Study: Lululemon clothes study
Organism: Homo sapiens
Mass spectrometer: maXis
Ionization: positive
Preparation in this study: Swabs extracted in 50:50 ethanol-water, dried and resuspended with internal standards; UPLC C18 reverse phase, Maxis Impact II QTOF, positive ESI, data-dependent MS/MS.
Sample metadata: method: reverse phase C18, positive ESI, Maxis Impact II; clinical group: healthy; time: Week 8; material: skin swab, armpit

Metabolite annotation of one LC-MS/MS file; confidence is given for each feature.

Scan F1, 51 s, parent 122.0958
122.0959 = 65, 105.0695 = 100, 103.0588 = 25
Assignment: Ion formula C8H12N+; adduct and structure open. Estimated probability 0.92.
Peak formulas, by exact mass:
  105.0695: C8H9+ loss of NH3
  122.0959: C8H12N+ precursor

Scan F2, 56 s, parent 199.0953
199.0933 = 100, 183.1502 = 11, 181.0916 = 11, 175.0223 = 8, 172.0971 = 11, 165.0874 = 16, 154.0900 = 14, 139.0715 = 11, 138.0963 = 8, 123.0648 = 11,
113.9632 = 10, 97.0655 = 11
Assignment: Unknown.

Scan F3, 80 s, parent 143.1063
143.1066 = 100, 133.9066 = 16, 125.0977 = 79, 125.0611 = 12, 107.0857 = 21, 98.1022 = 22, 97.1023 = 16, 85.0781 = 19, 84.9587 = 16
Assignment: C8H15O2+; most likely C8H14O2 as [M+H]+. No structure assigned. Estimated probability 0.91.
Structure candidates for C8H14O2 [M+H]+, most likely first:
  CCCC1CCCC(=O)O1 (15%)
  gamma-Octanolactone, CCCCC1CCC(=O)O1 (9%)
  something else (76%)
Peak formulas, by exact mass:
  97.1023: C7H13+ loss of CH2O2
  107.0857: C8H11+ loss of 2 H2O
  125.0977: C8H13O+ loss of H2O
  143.1066: C8H15O2+ precursor

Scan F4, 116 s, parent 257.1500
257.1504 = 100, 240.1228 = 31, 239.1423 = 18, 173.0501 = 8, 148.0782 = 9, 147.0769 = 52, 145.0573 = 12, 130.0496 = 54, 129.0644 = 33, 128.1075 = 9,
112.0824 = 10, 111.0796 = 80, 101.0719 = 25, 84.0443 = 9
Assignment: C12H21N2O4+; most likely C12H20N2O4 as [M+H]+. No structure assigned. Likely class: Carboxylic acids and derivatives. Estimated probability 0.92.
Structure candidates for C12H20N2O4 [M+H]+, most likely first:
  N(2)-[(2E)-3-methylhex-2-enoyl]-glutamine, CCCC(C)=CC(=O)NC(CCC(N)=O)C(=O)O (30%)
  5-amino-2-(hept-2-enoylamino)-5-oxopentanoic acid, CCCCC=CC(=O)NC(CCC(N)=O)C(=O)O (in silico) (3%)
  something else (67%)
Peak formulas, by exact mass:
  84.0443: C4H6NO+
  101.0719: C4H9N2O+
  111.0796: C7H11O+
  128.1075: C7H14NO+
  129.0644: C5H9N2O2+
  130.0496: C5H8NO3+
  147.0769: C5H11N2O3+
  240.1228: C12H18NO4+ loss of NH3
  257.1504: C12H21N2O4+ precursor

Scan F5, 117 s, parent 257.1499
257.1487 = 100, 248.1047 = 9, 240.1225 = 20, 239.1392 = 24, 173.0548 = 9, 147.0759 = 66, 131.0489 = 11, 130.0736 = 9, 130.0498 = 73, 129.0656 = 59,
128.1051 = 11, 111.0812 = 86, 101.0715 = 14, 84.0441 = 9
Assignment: C12H21N2O4+; most likely C12H20N2O4 as [M+H]+. No structure assigned. Estimated probability 0.92.
Structure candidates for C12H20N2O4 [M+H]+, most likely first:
  N(2)-[(2E)-3-methylhex-2-enoyl]-glutamine, CCCC(C)=CC(=O)NC(CCC(N)=O)C(=O)O (30%)
  5-amino-2-(hept-2-enoylamino)-5-oxopentanoic acid, CCCCC=CC(=O)NC(CCC(N)=O)C(=O)O (in silico) (3%)
  something else (67%)
Peak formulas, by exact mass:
  84.0441: C4H6NO+
  101.0715: C4H9N2O+
  111.0812: C7H11O+
  128.1051: C7H14NO+
  129.0656: C5H9N2O2+
  130.0498: C5H8NO3+
  131.0489: C9H7O+
  147.0759: C5H11N2O3+
  173.0548: C6H9N2O4+ loss of C6H12
  239.1392: C12H19N2O3+ loss of H2O
  240.1225: C12H18NO4+ loss of NH3
  257.1487: C12H21N2O4+ precursor

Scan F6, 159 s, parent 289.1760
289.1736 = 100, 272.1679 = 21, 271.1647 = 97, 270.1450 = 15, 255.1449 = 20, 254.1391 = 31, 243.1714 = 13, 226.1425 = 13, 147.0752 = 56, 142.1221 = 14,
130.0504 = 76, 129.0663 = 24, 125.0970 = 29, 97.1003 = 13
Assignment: C13H25N2O5+; most likely C13H24N2O5 as [M+H]+. No structure assigned. Estimated probability 0.93.
Structure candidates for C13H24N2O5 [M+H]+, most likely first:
  5-amino-2-(3-hydroxyoctanoylamino)-5-oxopentanoic acid, CCCCCC(O)CC(=O)NC(CCC(N)=O)C(=O)O (in silico) (17%)
  CCCCC(C)(O)CC(=O)NC(CCC(N)=O)C(=O)O (6%)
  something else (77%)
Peak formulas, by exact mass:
  97.1003: C7H13+
  125.0970: C8H13O+
  129.0663: C5H9N2O2+
  130.0504: C5H8NO3+
  142.1221: C8H16NO+
  147.0752: C5H11N2O3+
  226.1425: C12H20NO3+ loss of CH5NO2
  243.1714: C12H23N2O3+ loss of CH2O2
  254.1391: C13H20NO4+ loss of H2O + NH3
  271.1647: C13H23N2O4+ loss of H2O
  289.1736: C13H25N2O5+ precursor

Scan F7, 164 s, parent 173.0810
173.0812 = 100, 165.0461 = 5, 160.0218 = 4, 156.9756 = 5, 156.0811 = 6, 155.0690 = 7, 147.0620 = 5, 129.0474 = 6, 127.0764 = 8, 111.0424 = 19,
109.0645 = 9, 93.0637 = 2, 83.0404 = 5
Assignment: C8H13O4+; most likely C8H12O4 as [M+H]+. No structure assigned. Estimated probability 0.92.
Peak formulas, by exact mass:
  109.0645: C7H9O+ loss of CH2O2 + H2O
  111.0424: C6H7O2+ loss of C2H6O2
  127.0764: C7H11O2+ loss of CH2O2
  155.0690: C8H11O3+ loss of H2O
  173.0812: C8H13O4+ precursor

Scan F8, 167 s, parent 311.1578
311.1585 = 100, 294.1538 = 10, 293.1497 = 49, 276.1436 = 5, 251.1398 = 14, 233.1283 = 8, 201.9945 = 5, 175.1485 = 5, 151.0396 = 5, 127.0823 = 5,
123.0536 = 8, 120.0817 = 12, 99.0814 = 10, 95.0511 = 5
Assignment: C13H24N2NaO5+; most likely C13H24N2O5 as [M+Na]+. No structure assigned. This ion alone may not settle the call. Estimated probability 0.92.
Peak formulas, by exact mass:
  99.0814: C6H11O+
  120.0817: C8H10N+
  151.0396: C8H7O3+
  251.1398: C13H19N2O3+ loss of H5NaO2
  293.1497: C13H22N2NaO4+ loss of H2O
  311.1585: C13H24N2NaO5+ precursor

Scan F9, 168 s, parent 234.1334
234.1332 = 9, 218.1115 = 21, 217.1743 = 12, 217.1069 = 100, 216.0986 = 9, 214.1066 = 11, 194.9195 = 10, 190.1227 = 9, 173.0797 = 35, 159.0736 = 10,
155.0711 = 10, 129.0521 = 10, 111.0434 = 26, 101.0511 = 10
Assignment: Ion formula C10H20NO5+; adduct and structure open. Estimated probability 0.93.
Peak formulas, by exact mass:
  111.0434: C6H7O2+
  155.0711: C8H11O3+ loss of C2H9NO2
  173.0797: C8H13O4+ loss of C2H7NO
  217.1069: C10H17O5+ loss of NH3
  234.1332: C10H20NO5+ precursor

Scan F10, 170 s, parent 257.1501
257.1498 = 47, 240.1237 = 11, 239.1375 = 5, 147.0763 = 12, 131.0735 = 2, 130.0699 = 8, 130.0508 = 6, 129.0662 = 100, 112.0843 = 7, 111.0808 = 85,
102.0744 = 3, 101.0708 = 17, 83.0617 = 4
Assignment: Ion formula C12H21N2O4+; adduct and structure open. Estimated probability 1.00.
Peak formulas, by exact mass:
  101.0708: C4H9N2O+
  111.0808: C7H11O+
  129.0662: C5H9N2O2+
  130.0508: C5H8NO3+
  147.0763: C5H11N2O3+
  239.1375: C12H19N2O3+ loss of H2O
  240.1237: C12H18NO4+ loss of NH3
  257.1498: C12H21N2O4+ precursor

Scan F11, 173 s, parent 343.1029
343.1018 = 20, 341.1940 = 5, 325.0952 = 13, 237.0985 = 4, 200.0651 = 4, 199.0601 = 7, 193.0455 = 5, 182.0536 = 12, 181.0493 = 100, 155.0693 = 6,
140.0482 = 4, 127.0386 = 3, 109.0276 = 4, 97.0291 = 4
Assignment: Ion formula C15H19O9+; adduct and structure open. Estimated probability 1.00.
Peak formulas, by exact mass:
  97.0291: C5H5O2+
  109.0276: C6H5O2+
  155.0693: C8H11O3+
  181.0493: C9H9O4+
  199.0601: C9H11O5+
  325.0952: C15H17O8+ loss of H2O
  343.1018: C15H19O9+ precursor

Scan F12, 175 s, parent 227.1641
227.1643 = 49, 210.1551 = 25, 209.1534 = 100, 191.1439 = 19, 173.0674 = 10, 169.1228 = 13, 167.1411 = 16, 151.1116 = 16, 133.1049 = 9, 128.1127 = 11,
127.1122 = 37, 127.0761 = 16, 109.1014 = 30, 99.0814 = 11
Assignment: Ion formula C13H23O3+; adduct and structure open. Estimated probability 0.98.
Peak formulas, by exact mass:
  99.0814: C6H11O+
  109.1014: C8H13+
  127.0761: C7H11O2+
  127.1122: C8H15O+
  151.1116: C10H15O+ loss of C3H8O2
  169.1228: C10H17O2+ loss of C3H6O
  191.1439: C13H19O+ loss of 2 H2O
  209.1534: C13H21O2+ loss of H2O
  227.1643: C13H23O3+ precursor
